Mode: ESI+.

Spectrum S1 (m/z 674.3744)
top: 459.274, 267.159 [C15H23O4+], 193.122 [C12H17O2+]
high: 477.285 [C27H41O7+], 211.133 [C12H19O3+], 175.112 [C12H15O+], 157.101 [C12H13+], 133.101 [C10H13+], 91.055 [C7H7+], 81.034 [C5H5O+]
Ion C33H56NO13+, likely [M+NH4]+ of C33H52O13; structure open. (p = 0.91). RT = 4.6 min

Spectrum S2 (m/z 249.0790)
top: 81.070 [C6H9+]
high: 123.117 [C9H15+], 95.086 [C7H11+]
mid: 249.079 [precursor], 79.055 [C6H7+]
low: 95.050, 93.070
Ion C10H17O5S+; neutral C10H16O5S, RDBE 3; structure open. RT = 4.1 min

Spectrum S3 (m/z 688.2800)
top: 163.075 [C10H11O2+]
high: 327.143 [C16H23O7+], 309.133 [C16H21O6+], 181.086 [C10H13O3+], 135.080 [C9H11O+], 107.086 [C8H11+]
mid: 325.128 [C16H21O7+], 307.118 [C16H19O6+], 153.091 [C9H13O2+], 137.060 [C8H9O2+]
Ion C31H46NO16+, likely [M+NH4]+ of C31H42O16; structure open. (p = 0.94). RT = 4.0 min

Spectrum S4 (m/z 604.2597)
top: 203.179 [C15H23+], 147.117 [C11H15+], 109.102 [C8H13+], 107.086 [C8H11+], 95.086 [C7H11+]
high: 135.117 [C10H15+], 133.101 [C10H13+], 119.086 [C9H11+], 105.070 [C8H9+], 81.070 [C6H9+]
Ion C27H42NO14+, likely [M+NH4]+ of C27H38O14; structure open. (p = 0.78). RT = 4.6 min

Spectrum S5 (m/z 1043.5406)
top: 111.044 [C6H7O2+], 97.029 [C5H5O2+], 85.029 [C4H5O2+], 83.050 [C5H7O+]
high: 469.330 [C30H45O4+], 451.319, 405.316 [C29H41O+], 279.107 [C11H19O8+], 225.076 [C11H13O5+], 129.055 [C6H9O3+]
Ion formula C52H83O21+; adduct and structure open. (p = 0.99). RT = 4.0 min

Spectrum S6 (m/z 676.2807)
top: 203.179 [C15H23+], 147.117 [C11H15+], 109.101 [C8H13+], 107.086 [C8H11+], 95.086 [C7H11+]
high: 133.101 [C10H13+], 119.086 [C9H11+], 105.070 [C8H9+], 93.070 [C7H9+], 81.070 [C6H9+]
Ion C30H46NO16+, likely [M+NH4]+ of C30H42O16; structure open. (p = 0.83). RT = 4.9 min

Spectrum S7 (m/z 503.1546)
top: 195.065 [C10H11O4+]
mid: 177.055 [C10H9O3+], 133.065 [C9H9O+], 105.070 [C8H9+]
low: 163.076
Ion formula C25H27O11+; adduct and structure open. (p = 1.00). RT = 3.7 min

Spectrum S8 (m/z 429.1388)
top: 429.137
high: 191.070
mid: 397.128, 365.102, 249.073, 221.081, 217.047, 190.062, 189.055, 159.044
Unassigned. RT = 4.8 min

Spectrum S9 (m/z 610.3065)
top: 203.179 [C15H23+], 147.117 [C11H15+], 107.086 [C8H11+], 95.086 [C7H11+]
high: 133.101 [C10H13+], 119.086 [C9H11+], 109.102 [C8H13+], 105.070 [C8H9+], 93.070 [C7H9+], 81.070 [C6H9+]
Ion C27H48NO14+, likely [M+NH4]+ of C27H44O14; structure open. (p = 0.94). RT = 3.8 min

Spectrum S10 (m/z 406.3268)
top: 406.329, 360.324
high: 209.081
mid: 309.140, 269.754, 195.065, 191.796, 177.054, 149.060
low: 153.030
No confident match or formula. RT = 9.4 min

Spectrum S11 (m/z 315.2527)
top: 279.232 [C18H31O2+ loss of 2 H2O], 255.231 [C16H31O2+ loss of C2H4O2], 95.086 [C7H11+]
high: 250.902, 233.226 [C17H29+ loss of CH6O4], 135.116 [C10H15+], 123.117 [C9H15+], 121.101 [C9H13+], 109.101 [C8H13+], 81.070 [C6H9+]
Ion C18H35O4+, likely [M+H]+ of C18H34O4; structure open. (p = 0.78). RT = 5.8 min.
Structure candidates for C18H34O4 [M+H]+, most likely first: 0.10 18-hydroxy-(9,10)-epoxy-octadecanoate, O=C(O)CCCCCCCC1OC1CCCCCCCCO | 0.90 not listed

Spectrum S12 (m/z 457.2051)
top: 191.143 [C13H19O+]
high: 147.117 [C11H15+]
mid: 232.070, 209.153 [C13H21O2+], 173.132 [C13H17+], 149.132 [C11H17+], 133.101 [C10H13+], 121.101 [C9H13+], 121.065 [C8H9O+], 107.086 [C8H11+]
Ion formula C22H33O10+; adduct and structure open. (p = 0.94). RT = 3.8 min

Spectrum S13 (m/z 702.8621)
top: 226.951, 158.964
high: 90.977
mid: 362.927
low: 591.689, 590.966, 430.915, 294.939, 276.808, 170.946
No confident match or formula. RT = 9.3 min

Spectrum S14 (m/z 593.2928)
top: 289.053 [C9H14NaO9+]
high: 593.294 [precursor]
mid: 575.281, 549.306 [C28H46NaO9+ loss of CO2], 327.229, 245.064 [C8H14NaO7+]
low: 287.037, 259.167, 203.052
Ion C29H46NaO11+, likely [M+Na]+ of C29H46O11; structure open. Likely class: Prenol lipids. (p = 0.98). RT = 4.6 min

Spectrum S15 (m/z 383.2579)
top: 221.153 [C14H21O2+], 165.091 [C10H13O2+], 157.101 [C12H13+], 145.101 [C11H13+], 121.101 [C9H13+], 119.086 [C9H11+], 107.086 [C8H11+], 105.070 [C8H9+], 93.070 [C7H9+]
high: 131.086 [C10H11+]
Ion C25H35O3+, likely [M+H]+ of C25H34O3; structure open. (p = 0.72). RT = 6.8 min.
Structure candidates for C25H34O3 [M+H]+, most likely first: 0.25 5,6-epoxy-3-hydroxy-5,6-dihydro-12'-apo-beta-caroten-12'-al, CC(C=O)=CC=CC=C(C)C=CC=C(C)C=CC12OC1(C)CC(O)CC2(C)C | 0.04 CC(C=O)=CC=CC=C(C)C=CC=C(C)C=C=C1C(C)(C)CC(O)CC1(C)O | 0.03 CC(C=CC=C(C)C=CC1=C(C)C(=O)C(O)CC1(C)C)=CC=CC=C(C)CO (in silico) | 0.68 not listed

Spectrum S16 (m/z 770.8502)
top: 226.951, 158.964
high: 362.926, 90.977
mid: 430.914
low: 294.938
Unassigned. RT = 9.9 min

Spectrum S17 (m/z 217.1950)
top: 217.195 [precursor], 161.132 [C12H17+ loss of C4H8]
high: 147.117 [C11H15+ loss of C5H10], 133.101 [C10H13+ loss of C6H12], 121.101 [C9H13+ loss of C7H12], 119.086 [C9H11+ loss of C7H14], 109.101 [C8H13+], 105.070 [C8H9+], 95.086 [C7H11+], 81.070 [C6H9+]
Ion formula C16H25+; adduct and structure open. (p = 1.00). RT = 4.6 min

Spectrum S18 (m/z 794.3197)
top: 191.070 [C11H11O3+], 181.049 [C9H9O4+], 167.070 [C9H11O3+], 163.075 [C10H11O2+]
high: 263.091 [C14H15O5+], 235.096 [C13H15O4+], 205.086 [C12H13O3+], 137.060 [C8H9O2+], 131.049 [C9H7O+], 85.029 [C4H5O2+]
Ion C38H52NO17+, likely [M+NH4]+ of C38H48O17; structure open. Likely class: Lignan glycosides. (p = 0.99). RT = 3.7 min

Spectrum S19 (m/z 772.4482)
top: 291.195 [C18H27O3+]
high: 575.361 [C36H49NO5+•], 557.346, 365.234 [C24H31NO2+•], 285.169 [C15H25O5+], 211.134 [C12H19O3+], 193.122 [C12H17O2+], 119.086 [C9H11+], 83.086 [C6H11+], 81.034 [C5H5O+]
Ion formula C39H66NO14+; adduct and structure open. (p = 0.94). RT = 5.2 min

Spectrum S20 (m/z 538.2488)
top: 121.101 [C9H13+]
high: 93.070 [C7H9+]
mid: 167.107 [C10H15O2+], 149.096 [C10H13O+], 107.086 [C8H11+], 79.055 [C6H7+]
low: 129.055
Ion C23H40NO13+, likely [M+NH4]+ of C23H36O13; structure open. (p = 0.94). RT = 3.7 min

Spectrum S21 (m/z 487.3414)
top: 191.179 [C14H23+], 187.148 [C14H19+]
high: 215.143 [C15H19O+], 189.164 [C14H21+], 163.148 [C12H19+], 159.117 [C12H15+], 121.101 [C9H13+], 119.086 [C9H11+], 109.102 [C8H13+], 95.086 [C7H11+]
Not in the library, but it fragments like Machaerogenin (CC1(CO)CC2C3=CCC4C5(C)CCC(O)C(C)(C)C5CCC4(C)C3(C)CCC23CC1OC3=O) offset by +15.9949 = +O. Formula C30H46O5, [M+H]+. The formula is firmer than the structure. RT = 6.1 min

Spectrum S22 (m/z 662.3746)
top: 465.284 [C26H41O7+], 447.272, 255.159 [C14H23O4+], 211.133 [C12H19O3+], 135.117 [C10H15+]
high: 285.168, 267.158, 193.122 [C12H17O2+], 107.086 [C8H11+], 81.034 [C5H5O+]
Ion C32H56NO13+, likely [M+NH4]+ of C32H52O13; structure open. (p = 0.91). RT = 4.5 min

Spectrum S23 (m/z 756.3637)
top: 203.179 [C15H23+], 141.018 [C6H5O4+], 85.029 [C4H5O2+]
high: 147.117 [C11H15+], 145.050 [C6H9O4+], 127.039 [C6H7O3+], 109.101 [C8H13+], 107.086 [C8H11+], 105.070 [C8H9+], 95.086 [C7H11+]
Ion C33H58NO18+, likely [M+NH4]+ of C33H54O18; structure open. (p = 0.97). RT = 3.8 min

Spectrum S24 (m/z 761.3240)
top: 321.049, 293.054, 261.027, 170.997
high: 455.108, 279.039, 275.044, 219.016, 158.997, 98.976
Not annotated. RT = 5.2 min

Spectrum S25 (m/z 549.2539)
top: 193.159 [C13H21O+], 175.148 [C13H19+], 135.117 [C10H15+], 109.101 [C8H13+]
high: 211.169 [C13H23O2+], 133.101 [C10H13+], 119.086 [C9H11+]
mid: 121.101 [C9H13+], 107.086 [C8H11+], 95.086 [C7H11+]
Ion formula C25H41O13+; adduct and structure open. Likely class: Fatty Acyls. (p = 1.00). RT = 3.6 min

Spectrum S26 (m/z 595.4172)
top: 595.418 [precursor]
high: 339.177 [C16H28NaO6+], 283.151 [C13H24NaO5+]
low: 527.498, 502.891, 445.369 [C29H49O3+], 313.274 [C19H37O3+], 287.703, 273.816, 233.115 [C12H18NaO3+]
Ion C32H60NaO8+, likely [M+Na]+ of C32H60O8; structure open. (p = 0.96). RT = 10.0 min

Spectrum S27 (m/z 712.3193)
top: 147.044 [C9H7O2+]
high: 395.097 [C18H19O10+], 81.070 [C6H9+]
mid: 259.098 [C15H15O4+], 165.055 [C9H9O3+], 137.133 [C10H17+], 119.050 [C8H7O+], 109.029 [C6H5O2+], 95.086 [C7H11+], 85.029 [C4H5O2+]
Ion C34H50NO15+, likely [M+NH4]+ of C34H46O15; structure open. (p = 0.96). RT = 4.7 min

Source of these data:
Source: Stachytarpheta cayennensis
Mass spectrometer: Q Exactive
This injection: material: plant; latitude and longitude as deposited: 21.63 N, 158.05 W; extract: methanol-water (4:1); method: C18 reverse phase, positive mode, Q Exactive
Dataset: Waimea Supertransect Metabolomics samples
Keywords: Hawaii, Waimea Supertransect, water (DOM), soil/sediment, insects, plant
